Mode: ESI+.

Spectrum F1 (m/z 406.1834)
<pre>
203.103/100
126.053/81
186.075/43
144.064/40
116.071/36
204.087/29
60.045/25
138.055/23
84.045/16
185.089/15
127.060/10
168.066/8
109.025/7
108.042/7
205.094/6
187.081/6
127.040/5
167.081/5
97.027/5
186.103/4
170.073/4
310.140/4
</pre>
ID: Ion C16H28N3O9+, likely [M+H]+ of C16H27N3O9; structure open. Confidence 0.93. RT = 120 s.
Ranked candidates for C16H27N3O9 [M+H]+: CC(=O)NC1C(OCC(N)C(=O)N2CCCC2C(=O)O)OC(CO)C(O)C1O (in silico) (21%); none of these (79%)

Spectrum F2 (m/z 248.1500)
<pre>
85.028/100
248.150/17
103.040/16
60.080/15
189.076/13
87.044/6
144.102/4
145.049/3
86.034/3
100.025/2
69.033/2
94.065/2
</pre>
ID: CAR 4:0;O, C11H21NO5, [M+H]+ (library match). Compound class: acylcarnitine. RT = 134 s

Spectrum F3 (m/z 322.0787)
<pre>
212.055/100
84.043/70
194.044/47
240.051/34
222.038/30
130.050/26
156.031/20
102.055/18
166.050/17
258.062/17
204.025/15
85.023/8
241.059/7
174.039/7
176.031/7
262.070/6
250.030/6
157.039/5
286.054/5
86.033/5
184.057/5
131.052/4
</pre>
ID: Ion C11H16NO10+, likely [M+H]+ of C11H15NO10; structure open. Likely class: Carboxylic acids and derivatives. Confidence 0.97. RT = 135 s.
Ranked candidates for C11H15NO10 [M+H]+: O=C(O)CCC(NC(=O)CC(O)(CC(=O)O)C(=O)O)C(=O)O (30%); O=C(O)CCC(NC(=O)C(O)(CC(=O)O)CC(=O)O)C(=O)O (23%); NC(CCC(=O)O)C(=O)OC(CC(=O)O)(CC(=O)O)C(=O)O (5%); none of these (42%)

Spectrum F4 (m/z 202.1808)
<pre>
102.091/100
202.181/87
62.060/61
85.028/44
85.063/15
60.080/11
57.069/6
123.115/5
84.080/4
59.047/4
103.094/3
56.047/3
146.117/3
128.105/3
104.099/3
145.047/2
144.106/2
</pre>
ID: Formula C11H23NO2, ion [M+H]+. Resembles 4-Hydroxy-1-(2-hydroxyethyl)-2,2,6,6-tetramethylpiperidine (CC1(C)CC(O)CC(C)(C)N1CCO) but not peak for peak; possibly an isomer. RT = 135 s

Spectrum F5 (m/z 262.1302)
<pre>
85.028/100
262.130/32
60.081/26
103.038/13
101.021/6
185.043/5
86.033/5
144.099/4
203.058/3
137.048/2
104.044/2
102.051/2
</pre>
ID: CAR 4:1;O2, C11H19NO6, [M+H]+ (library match). Belongs to acylcarnitine. RT = 138 s

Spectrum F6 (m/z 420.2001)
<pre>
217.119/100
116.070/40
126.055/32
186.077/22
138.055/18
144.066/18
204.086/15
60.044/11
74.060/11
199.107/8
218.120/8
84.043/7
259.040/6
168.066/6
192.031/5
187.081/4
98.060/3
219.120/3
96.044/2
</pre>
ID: Ion C17H30N3O9+, likely [M+H]+ of C17H29N3O9; structure open. Likely class: Organooxygen compounds. Confidence 1.00. RT = 138 s.
Ranked candidates for C17H29N3O9 [M+H]+: CC(=O)NC1C(OC(C)C(N)C(=O)N2CCCC2C(=O)O)OC(CO)C(O)C1O (in silico) (20%); none of these (80%)

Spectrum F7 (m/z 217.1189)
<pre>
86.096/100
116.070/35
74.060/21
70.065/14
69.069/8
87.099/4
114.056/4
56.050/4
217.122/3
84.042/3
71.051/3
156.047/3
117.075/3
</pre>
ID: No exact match. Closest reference: Threonylleucine, CC(C)CC(NC(=O)C(N)C(C)O)C(=O)O ([M+H]+ 233.1496), shifted by -16.0313 (-CH4). 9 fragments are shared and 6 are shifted. So [M+H]+ of C9H16N2O4. Treat the relationship as a lead only. May be an in-source fragment of F6. RT = 140 s

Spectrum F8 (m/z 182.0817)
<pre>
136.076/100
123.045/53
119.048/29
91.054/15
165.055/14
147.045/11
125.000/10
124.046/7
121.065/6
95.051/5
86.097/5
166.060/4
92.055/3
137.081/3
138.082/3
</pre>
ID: Putatively Tyrosine (C9H11NO3, [M+H]+): NC(Cc1ccc(O)cc1)C(=O)O. (Organic acids and derivatives > Carboxylic acids and derivatives). RT = 146 s

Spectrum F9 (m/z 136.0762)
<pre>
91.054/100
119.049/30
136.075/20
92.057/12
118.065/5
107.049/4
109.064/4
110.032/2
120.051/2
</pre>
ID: Ion formula C8H10NO+; adduct and structure open. Possibly formed in the source. Confidence 1.00. RT = 147 s

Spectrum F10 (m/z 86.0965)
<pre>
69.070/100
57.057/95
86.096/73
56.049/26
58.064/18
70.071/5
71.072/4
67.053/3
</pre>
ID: Ion formula C5H12N+; adduct and structure open. Confidence 0.95. RT = 148 s

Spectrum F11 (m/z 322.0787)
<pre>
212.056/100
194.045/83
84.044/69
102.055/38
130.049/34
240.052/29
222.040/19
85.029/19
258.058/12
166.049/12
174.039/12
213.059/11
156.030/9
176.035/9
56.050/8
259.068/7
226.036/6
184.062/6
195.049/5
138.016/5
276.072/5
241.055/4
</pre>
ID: Ion C11H16NO10+, likely [M+H]+ of C11H15NO10; structure open. Likely class: Carboxylic acids and derivatives. Confidence 0.99. RT = 165 s.
Ranked candidates for C11H15NO10 [M+H]+: O=C(O)CCC(NC(=O)CC(O)(CC(=O)O)C(=O)O)C(=O)O (30%); O=C(O)CCC(NC(=O)C(O)(CC(=O)O)CC(=O)O)C(=O)O (23%); NC(CCC(=O)O)C(=O)OC(CC(=O)O)(CC(=O)O)C(=O)O (5%); none of these (42%)

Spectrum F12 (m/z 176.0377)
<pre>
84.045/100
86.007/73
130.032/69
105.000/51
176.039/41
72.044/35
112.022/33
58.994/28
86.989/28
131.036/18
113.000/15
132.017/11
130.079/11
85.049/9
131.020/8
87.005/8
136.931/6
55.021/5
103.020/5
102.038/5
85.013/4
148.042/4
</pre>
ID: Ion formula C6H10NO3S+; adduct and structure open. Likely class: Carboxylic acids and derivatives. Confidence 1.00. RT = 182 s

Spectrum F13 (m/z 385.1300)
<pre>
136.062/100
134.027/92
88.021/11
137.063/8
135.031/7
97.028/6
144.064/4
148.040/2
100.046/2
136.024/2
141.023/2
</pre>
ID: Neutral formula C14H20N6O5S ([M+H]+); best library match S-adenosylhomocysteine, SMILES n1cn(C2OC(CSCCC(N)C(=O)O)C(O)C2O)c2ncnc(N)c12. (Nucleosides, nucleotides, and analogues / 5-deoxyribonucleosides). RT = 187 s

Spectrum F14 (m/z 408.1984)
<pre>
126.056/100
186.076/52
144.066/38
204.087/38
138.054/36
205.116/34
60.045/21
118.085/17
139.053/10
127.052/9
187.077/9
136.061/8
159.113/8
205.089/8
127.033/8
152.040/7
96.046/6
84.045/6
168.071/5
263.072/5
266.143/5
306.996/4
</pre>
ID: Ion C16H30N3O9+, likely [M+H]+ of C16H29N3O9; structure open. Likely class: Organooxygen compounds. Confidence 0.97. RT = 205 s.
Ranked candidates for C16H29N3O9 [M+H]+: CC(=O)NC1C(OCC(N)C(=O)NC(C(=O)O)C(C)C)OC(CO)C(O)C1O (in silico) (20%); none of these (80%)

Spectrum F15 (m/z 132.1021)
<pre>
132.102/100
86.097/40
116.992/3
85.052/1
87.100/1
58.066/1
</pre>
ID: Ion C6H14NO2+, likely [M+H]+ of C6H13NO2; structure open. Likely class: Carboxylic acids and derivatives. Confidence 0.99. RT = 207 s.
Ranked candidates for C6H13NO2 [M+H]+: 2-(propylamino)propanoic acid, CCCNC(C)C(=O)O (7%); Leucine, CC(C)CC(N)C(=O)O (7%); none of these (86%)

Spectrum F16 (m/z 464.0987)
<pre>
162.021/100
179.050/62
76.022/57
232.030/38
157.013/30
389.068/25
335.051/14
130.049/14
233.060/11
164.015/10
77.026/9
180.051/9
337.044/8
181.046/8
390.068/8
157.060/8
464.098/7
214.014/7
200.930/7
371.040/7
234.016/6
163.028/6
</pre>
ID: Not annotated. RT = 210 s

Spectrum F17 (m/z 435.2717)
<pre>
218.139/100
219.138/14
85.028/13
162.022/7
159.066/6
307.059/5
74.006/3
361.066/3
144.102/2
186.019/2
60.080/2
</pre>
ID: Ion formula C20H39N2O8+; adduct and structure open. Likely class: Fatty Acyls. Confidence 0.98. RT = 220 s

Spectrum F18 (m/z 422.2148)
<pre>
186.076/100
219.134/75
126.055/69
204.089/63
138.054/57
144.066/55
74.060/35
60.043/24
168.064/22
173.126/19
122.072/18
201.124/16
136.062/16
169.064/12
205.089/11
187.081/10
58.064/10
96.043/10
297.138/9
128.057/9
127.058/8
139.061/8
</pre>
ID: Ion C17H32N3O9+, likely [M+H]+ of C17H31N3O9; structure open. Likely class: Organooxygen compounds. Confidence 0.90. RT = 223 s.
Ranked candidates for C17H31N3O9 [M+H]+: CC(=O)NC1C(OC(C)C(N)C(=O)NC(C(=O)O)C(C)C)OC(CO)C(O)C1O (in silico) (17%); none of these (83%)

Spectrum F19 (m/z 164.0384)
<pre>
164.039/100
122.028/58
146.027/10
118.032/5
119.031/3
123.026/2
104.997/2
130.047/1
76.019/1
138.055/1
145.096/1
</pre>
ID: C5H9NO3S, seen as [M+H]+. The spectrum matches N-acetyl-l-cysteine, CC(O)=NC(CS)C(=O)O (MSI level 2). Class: Carboxylic acids and derivatives. RT = 231 s

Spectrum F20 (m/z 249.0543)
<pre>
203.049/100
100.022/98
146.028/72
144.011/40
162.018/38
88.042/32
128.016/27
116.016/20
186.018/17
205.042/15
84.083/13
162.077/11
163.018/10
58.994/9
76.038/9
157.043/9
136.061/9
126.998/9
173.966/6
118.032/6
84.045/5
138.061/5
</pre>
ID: Ion C8H13N2O5S+, likely [M+H]+ of C8H12N2O5S; structure open. Likely class: Carboxylic acids and derivatives. Confidence 0.95. RT = 233 s.
Ranked candidates for C8H12N2O5S [M+H]+: CC1(C(=O)O)NC(C(=O)NCC(=O)O)CS1 (in silico) (17%); O=C(O)CNC(=O)C1CSCC(C(=O)O)N1 (in silico) (3%); none of these (80%)

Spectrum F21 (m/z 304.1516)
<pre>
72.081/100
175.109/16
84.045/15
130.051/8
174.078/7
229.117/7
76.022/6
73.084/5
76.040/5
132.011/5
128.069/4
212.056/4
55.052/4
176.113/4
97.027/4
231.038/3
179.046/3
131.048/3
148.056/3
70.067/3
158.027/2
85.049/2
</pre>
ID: Ion C12H22N3O6+, likely [M+H]+ of C12H21N3O6; structure open. Confidence 0.97. RT = 260 s.
Ranked candidates for C12H21N3O6 [M+H]+: gamma-Glu-Val-Gly, CC(C)C(NC(=O)CCC(N)C(=O)O)C(=O)NCC(=O)O (11%); none of these (89%)

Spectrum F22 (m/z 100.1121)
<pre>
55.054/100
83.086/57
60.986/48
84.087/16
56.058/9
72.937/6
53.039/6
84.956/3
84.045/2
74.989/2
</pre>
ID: Ion formula C6H14N+; adduct and structure open. Confidence 0.92. RT = 262 s

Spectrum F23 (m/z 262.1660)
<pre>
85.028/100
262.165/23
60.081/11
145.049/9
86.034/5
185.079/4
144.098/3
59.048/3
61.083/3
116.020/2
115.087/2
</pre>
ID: CAR 5:0;O, C12H23NO5, [M+H]+; acylcarnitine by its class-specific fragments. RT = 278 s

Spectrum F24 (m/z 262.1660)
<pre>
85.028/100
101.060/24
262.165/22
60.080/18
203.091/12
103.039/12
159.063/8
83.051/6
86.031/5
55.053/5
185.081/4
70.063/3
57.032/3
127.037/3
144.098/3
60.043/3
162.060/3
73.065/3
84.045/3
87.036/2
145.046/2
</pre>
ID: acylcarnitine; CAR 5:0;O; C12H23NO5; [M+H]+. RT = 308 s

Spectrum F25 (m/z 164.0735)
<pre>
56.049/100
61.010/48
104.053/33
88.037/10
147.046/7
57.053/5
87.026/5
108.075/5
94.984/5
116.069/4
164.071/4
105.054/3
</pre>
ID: Formula C6H13NO2S, ion [M+H]+. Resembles Methionine methyl ester (COC(=O)C(N)CCSC) but not peak for peak; possibly an isomer. Compound class: Carboxylic acids and derivatives. RT = 318 s

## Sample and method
Mass spectrometer: 6545 Q-TOF LC/MS
Preparation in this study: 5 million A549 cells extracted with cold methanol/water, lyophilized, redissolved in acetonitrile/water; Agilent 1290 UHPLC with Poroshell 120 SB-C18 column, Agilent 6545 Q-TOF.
Run type: pooled QC
Dataset: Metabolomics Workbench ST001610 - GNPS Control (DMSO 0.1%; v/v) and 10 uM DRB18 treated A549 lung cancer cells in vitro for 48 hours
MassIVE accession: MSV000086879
